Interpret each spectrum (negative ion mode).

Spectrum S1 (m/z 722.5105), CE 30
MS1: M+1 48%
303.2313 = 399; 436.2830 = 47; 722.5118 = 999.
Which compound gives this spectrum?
Likely formula C41H74NO7P ([M-H]-, ion C41H73NO7P-). (p = 0.98). Elutes at 1.7 min.
Peak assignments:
  m/z 722.5118 C41H73NO7P- precursor
  m/z 436.2830 C21H43NO6P-
  m/z 303.2313 C20H31O2-

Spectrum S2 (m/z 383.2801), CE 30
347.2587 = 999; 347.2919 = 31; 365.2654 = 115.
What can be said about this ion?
Likely formula C22H40O5 ([M-H]-, ion C22H39O5-). (p = 0.92). Elutes at 1.4 min.
Structure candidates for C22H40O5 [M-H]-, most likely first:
  CCCCC(C)(O)CC=CC1C(O)CC(=O)C1CCCCCCC(O)CO (7%)
  CCCCC(C)CC(O)CCC1C(O)CC(=O)C1CCCCCCC(=O)O (in silico) (4%)
  something else (89%)
Peak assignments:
  m/z 347.2587 C22H35O3-

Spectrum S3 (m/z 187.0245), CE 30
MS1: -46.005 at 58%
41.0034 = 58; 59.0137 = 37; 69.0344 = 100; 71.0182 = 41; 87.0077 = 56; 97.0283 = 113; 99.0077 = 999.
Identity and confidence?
Ion formula C7H7O6-; adduct and structure open. (p = 1.00). Elutes at 1.3 min.
Peak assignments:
  m/z 99.0077 C4H3O3-
  m/z 97.0283 C5H5O2-
  m/z 87.0077 C3H3O3-
  m/z 69.0344 C4H5O-
  m/z 41.0034 C2HO-

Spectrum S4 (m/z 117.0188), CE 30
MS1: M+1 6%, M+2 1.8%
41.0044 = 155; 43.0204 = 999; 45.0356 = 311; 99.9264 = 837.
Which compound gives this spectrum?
Likely formula C4H6O4 ([M-H]-, ion C4H5O4-). (p = 0.99). Elutes at 1.1 min.
Structure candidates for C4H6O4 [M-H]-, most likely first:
  2-ethoxy-2-oxoacetic acid, CCOC(=O)C(=O)O (36%)
  something else (64%)
Peak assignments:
  m/z 45.0356 C2H5O-
  m/z 43.0204 C2H3O-
  m/z 41.0044 C2HO-

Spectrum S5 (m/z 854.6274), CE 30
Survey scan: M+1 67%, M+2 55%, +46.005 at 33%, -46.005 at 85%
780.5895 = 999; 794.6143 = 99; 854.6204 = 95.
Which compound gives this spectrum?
Ion formula C48H89NO9P-; adduct and structure open. Likely class: Glycerophospholipids. (p = 0.94). Elutes at 1.7 min.
Peak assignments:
  m/z 854.6204 C48H89NO9P- precursor
  m/z 780.5895 C45H83NO7P-

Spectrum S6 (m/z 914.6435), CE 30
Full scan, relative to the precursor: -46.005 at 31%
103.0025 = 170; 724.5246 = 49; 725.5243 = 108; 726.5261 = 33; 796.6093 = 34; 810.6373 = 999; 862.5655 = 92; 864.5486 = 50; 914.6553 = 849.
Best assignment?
Ion formula C50H93NO11P-; adduct and structure open. This ion alone may not settle the call. (p = 0.91). Elutes at 1.6 min.
Peak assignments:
  m/z 914.6553 C50H93NO11P- precursor
  m/z 724.5246 C41H75NO7P-
  m/z 103.0025 C3H3O4-

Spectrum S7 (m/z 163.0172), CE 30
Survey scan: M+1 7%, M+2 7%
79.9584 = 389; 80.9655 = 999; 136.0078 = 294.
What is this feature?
Likely formula C4H8N2O3S ([M-H]-, ion C4H7N2O3S-). (p = 1.00). Elutes at 1.3 min.
Structure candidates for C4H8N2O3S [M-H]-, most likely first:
  2-(cyanomethylamino)ethanesulfonic acid, N#CCNCCS(=O)(=O)O (24%)
  N#CC(N)CCS(=O)(=O)O (in silico) (4%)
  something else (72%)
Peak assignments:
  m/z 136.0078 C3H6NO3S-
  m/z 80.9655 HO3S-

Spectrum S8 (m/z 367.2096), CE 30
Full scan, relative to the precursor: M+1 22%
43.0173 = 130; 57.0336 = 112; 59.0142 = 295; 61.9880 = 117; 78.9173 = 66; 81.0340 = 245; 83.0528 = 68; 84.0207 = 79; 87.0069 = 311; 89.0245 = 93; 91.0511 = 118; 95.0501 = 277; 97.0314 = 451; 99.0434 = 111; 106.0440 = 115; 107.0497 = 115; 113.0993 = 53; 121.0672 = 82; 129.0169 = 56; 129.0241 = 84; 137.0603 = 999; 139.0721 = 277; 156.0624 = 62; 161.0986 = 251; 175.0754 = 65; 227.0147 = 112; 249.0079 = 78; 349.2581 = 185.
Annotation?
Ion formula C20H31O6-; adduct and structure open. (p = 0.99). Elutes at 1.2 min.
Peak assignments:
  m/z 175.0754 C11H11O2-
  m/z 161.0986 C11H13O-
  m/z 137.0603 C8H9O2-
  m/z 121.0672 C8H9O-
  m/z 107.0497 C7H7O-
  m/z 99.0434 C5H7O2-
  m/z 97.0314 C5H5O2-
  m/z 95.0501 C6H7O-
  m/z 89.0245 C3H5O3-
  m/z 87.0069 C3H3O3-
  m/z 81.0340 C5H5O-
  m/z 59.0142 C2H3O2-
  m/z 57.0336 C3H5O-
  m/z 43.0173 C2H3O-

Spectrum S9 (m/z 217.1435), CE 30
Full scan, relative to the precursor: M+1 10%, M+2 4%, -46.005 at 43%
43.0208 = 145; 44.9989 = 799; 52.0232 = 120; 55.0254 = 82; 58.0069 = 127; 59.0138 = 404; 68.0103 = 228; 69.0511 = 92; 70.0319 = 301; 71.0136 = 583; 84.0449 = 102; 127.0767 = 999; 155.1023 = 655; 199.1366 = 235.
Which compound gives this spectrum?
Ion formula C11H21O4-; adduct and structure open. (p = 0.99). Elutes at 1.2 min.
Peak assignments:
  m/z 127.0767 C7H11O2-
  m/z 71.0136 C3H3O2-
  m/z 59.0138 C2H3O2-
  m/z 44.9989 CHO2-
  m/z 43.0208 C2H3O-

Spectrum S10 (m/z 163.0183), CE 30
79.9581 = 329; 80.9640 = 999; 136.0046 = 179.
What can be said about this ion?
Likely formula C4H8N2O3S ([M-H]-, ion C4H7N2O3S-). (p = 1.00). Elutes at 1.2 min.
Structure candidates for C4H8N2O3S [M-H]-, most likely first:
  2-(cyanomethylamino)ethanesulfonic acid, N#CCNCCS(=O)(=O)O (24%)
  N#CC(N)CCS(=O)(=O)O (in silico) (4%)
  something else (72%)
Peak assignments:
  m/z 80.9640 HO3S-

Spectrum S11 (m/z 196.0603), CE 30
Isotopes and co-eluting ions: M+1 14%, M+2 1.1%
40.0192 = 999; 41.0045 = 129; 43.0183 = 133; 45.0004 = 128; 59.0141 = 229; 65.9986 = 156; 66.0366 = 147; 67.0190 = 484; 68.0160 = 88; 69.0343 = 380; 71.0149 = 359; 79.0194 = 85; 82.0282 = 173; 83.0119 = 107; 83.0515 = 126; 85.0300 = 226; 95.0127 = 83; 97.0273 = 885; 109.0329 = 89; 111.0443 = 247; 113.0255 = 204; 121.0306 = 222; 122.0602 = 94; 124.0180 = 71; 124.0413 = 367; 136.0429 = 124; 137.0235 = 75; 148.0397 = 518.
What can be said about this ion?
Ion formula C9H10NO4-; adduct and structure open. (p = 0.94). Elutes at 1.2 min.
Peak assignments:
  m/z 148.0397 C8H6NO2-
  m/z 137.0235 C7H5O3-
  m/z 124.0413 C6H6NO2-
  m/z 122.0602 C7H8NO-
  m/z 121.0306 C7H5O2-
  m/z 113.0255 C5H5O3-
  m/z 111.0443 C6H7O2-
  m/z 95.0127 C5H3O2-
  m/z 85.0300 C4H5O2-
  m/z 83.0515 C5H7O-
  m/z 82.0282 C4H4NO-
  m/z 79.0194 C5H3O-
  m/z 71.0149 C3H3O2-
  m/z 69.0343 C4H5O-
  m/z 68.0160 C3H2NO-
  m/z 67.0190 C4H3O-
  m/z 66.0366 C4H4N-
  m/z 65.9986 C3NO-
  m/z 59.0141 C2H3O2-
  m/z 43.0183 C2H3O-
  m/z 41.0045 C2HO-
  m/z 40.0192 C2H2N-

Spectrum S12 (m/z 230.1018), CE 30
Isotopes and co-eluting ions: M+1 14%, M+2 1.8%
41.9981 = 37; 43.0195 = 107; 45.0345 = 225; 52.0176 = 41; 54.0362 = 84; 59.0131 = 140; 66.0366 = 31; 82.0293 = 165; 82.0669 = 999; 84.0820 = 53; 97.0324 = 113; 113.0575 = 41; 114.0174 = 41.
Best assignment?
Likely formula C10H17NO5 ([M-H]-, ion C10H16NO5-). Likely class: Carboxylic acids and derivatives. (p = 0.97). Elutes at 1.3 min.
Structure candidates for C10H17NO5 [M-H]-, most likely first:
  CCOC(=O)C(=O)NC(CC(C)C)C(=O)O (in silico) (19%)
  something else (81%)
Peak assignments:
  m/z 84.0820 C5H10N-
  m/z 82.0669 C5H8N-
  m/z 82.0293 C4H4NO-
  m/z 59.0131 C2H3O2-
  m/z 54.0362 C3H4N-
  m/z 52.0176 C3H2N-
  m/z 45.0345 C2H5O-
  m/z 43.0195 C2H3O-

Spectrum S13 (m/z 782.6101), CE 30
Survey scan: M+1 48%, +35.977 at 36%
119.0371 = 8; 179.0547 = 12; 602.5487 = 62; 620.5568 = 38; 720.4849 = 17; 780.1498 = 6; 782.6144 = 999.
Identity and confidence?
[M-H]- of HexCer 39:2;O3, C45H85NO9. (p = 0.95). Elutes at 1.7 min.
Peak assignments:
  m/z 782.6144 C45H84NO9- precursor
  m/z 620.5568 C39H74NO4-
  m/z 602.5487 C39H72NO3-
  m/z 179.0547 C6H11O6-

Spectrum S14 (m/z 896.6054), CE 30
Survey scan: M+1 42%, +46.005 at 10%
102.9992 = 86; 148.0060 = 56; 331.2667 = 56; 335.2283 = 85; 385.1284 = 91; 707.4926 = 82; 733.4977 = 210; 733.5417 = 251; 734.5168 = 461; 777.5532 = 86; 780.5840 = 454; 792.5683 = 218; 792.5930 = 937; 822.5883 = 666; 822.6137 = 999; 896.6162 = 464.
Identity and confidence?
[M+CF3COO]- of HexCer 39:2;O3, C45H85NO9. This ion alone may not settle the call. (p = 0.91). Elutes at 1.7 min.
Peak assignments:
  m/z 896.6162 C47H85F3NO11- precursor
  m/z 102.9992 C4HF2O-

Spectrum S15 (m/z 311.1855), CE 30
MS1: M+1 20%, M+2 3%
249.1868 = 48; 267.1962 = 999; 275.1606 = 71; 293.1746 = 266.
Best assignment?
Likely formula C17H28O5 ([M-H]-, ion C17H27O5-). (p = 0.98). Elutes at 1.2 min.
Structure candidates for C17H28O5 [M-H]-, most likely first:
  11-(2-hydroxy-3,4-dimethyl-5-oxofuran-2-yl)undecanoic acid, CC1=C(C)C(O)(CCCCCCCCCCC(=O)O)OC1=O (35%)
  something else (65%)
Peak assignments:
  m/z 293.1746 C17H25O4-
  m/z 267.1962 C16H27O3-
  m/z 249.1868 C16H25O2-

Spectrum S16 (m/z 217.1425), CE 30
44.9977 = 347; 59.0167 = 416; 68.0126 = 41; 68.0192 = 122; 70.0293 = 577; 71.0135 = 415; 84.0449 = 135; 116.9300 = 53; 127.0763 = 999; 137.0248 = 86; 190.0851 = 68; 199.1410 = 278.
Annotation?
Ion formula C11H21O4-; adduct and structure open. (p = 0.93). Elutes at 1.2 min.
Peak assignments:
  m/z 127.0763 C7H11O2-
  m/z 71.0135 C3H3O2-
  m/z 44.9977 CHO2-

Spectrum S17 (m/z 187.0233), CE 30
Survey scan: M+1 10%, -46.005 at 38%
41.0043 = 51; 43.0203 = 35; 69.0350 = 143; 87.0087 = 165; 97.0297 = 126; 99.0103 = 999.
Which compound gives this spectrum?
Ion formula C7H7O6-; adduct and structure open. (p = 1.00). Elutes at 1.3 min.
Peak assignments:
  m/z 99.0103 C4H3O3-
  m/z 97.0297 C5H5O2-
  m/z 87.0087 C3H3O3-
  m/z 69.0350 C4H5O-
  m/z 41.0043 C2HO-

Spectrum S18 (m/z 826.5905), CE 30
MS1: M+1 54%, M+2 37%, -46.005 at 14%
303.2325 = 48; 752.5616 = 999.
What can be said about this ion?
Ion formula C46H85NO9P-; adduct and structure open. (p = 0.99). Elutes at 1.7 min.
Peak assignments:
  m/z 303.2325 C20H31O2-

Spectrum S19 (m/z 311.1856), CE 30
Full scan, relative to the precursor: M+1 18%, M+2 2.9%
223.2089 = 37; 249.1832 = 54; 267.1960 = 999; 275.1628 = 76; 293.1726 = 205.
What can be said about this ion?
Likely formula C17H28O5 ([M-H]-, ion C17H27O5-). (p = 0.98). Elutes at 1.1 min.
Structure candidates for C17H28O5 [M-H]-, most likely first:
  11-(2-hydroxy-3,4-dimethyl-5-oxofuran-2-yl)undecanoic acid, CC1=C(C)C(O)(CCCCCCCCCCC(=O)O)OC1=O (35%)
  something else (65%)
Peak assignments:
  m/z 293.1726 C17H25O4-
  m/z 275.1628 C17H23O3-
  m/z 267.1960 C16H27O3-
  m/z 249.1832 C16H25O2-

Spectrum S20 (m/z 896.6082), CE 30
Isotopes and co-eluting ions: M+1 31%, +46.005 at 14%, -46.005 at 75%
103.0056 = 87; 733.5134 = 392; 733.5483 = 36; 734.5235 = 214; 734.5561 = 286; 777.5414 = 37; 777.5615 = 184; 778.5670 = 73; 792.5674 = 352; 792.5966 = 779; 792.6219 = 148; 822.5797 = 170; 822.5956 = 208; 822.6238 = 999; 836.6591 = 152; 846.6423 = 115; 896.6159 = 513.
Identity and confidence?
Ion formula C47H85F3NO11-; adduct and structure open. This ion alone may not settle the call. (p = 0.93). Elutes at 1.7 min.
Peak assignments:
  m/z 896.6159 C47H85F3NO11- precursor
  m/z 792.6219 C44H84F2NO8-
  m/z 734.5561 C41H75F3NO6-

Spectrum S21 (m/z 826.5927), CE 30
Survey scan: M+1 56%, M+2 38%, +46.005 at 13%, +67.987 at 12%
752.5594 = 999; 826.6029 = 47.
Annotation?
Ion formula C46H85NO9P-; adduct and structure open. Likely class: Glycerophospholipids. (p = 0.92). Elutes at 1.7 min.

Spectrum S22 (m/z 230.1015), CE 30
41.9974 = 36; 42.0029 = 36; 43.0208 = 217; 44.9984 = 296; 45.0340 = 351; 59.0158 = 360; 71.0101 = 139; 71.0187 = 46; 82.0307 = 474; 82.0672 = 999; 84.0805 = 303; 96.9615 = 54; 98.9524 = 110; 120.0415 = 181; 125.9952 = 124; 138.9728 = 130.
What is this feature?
Likely formula C10H17NO5 ([M-H]-, ion C10H16NO5-). (p = 0.93). Elutes at 1.2 min.
Structure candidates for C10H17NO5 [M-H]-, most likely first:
  CCOC(=O)C(=O)NC(CC(C)C)C(=O)O (in silico) (19%)
  something else (81%)
Peak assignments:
  m/z 84.0805 C5H10N-
  m/z 82.0672 C5H8N-
  m/z 82.0307 C4H4NO-
  m/z 45.0340 C2H5O-
  m/z 44.9984 CHO2-
  m/z 43.0208 C2H3O-

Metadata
Species named by the depositors: Galaxea fascicularis, Clavularia inflata
Acquired on: ABI Sciex 6600 TripleTOF
Study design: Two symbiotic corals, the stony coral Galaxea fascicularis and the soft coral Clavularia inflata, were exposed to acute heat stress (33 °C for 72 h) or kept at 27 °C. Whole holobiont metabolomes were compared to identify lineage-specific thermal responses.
This injection: time: 72 h; material: whole coral holobiont; method: HILIC, negative mode; treatment: heat stress (33 °C); chromatography: HILIC; ACQUITY UPLC BEH Amide (100 x 2.1mm,1.7um)
Dataset: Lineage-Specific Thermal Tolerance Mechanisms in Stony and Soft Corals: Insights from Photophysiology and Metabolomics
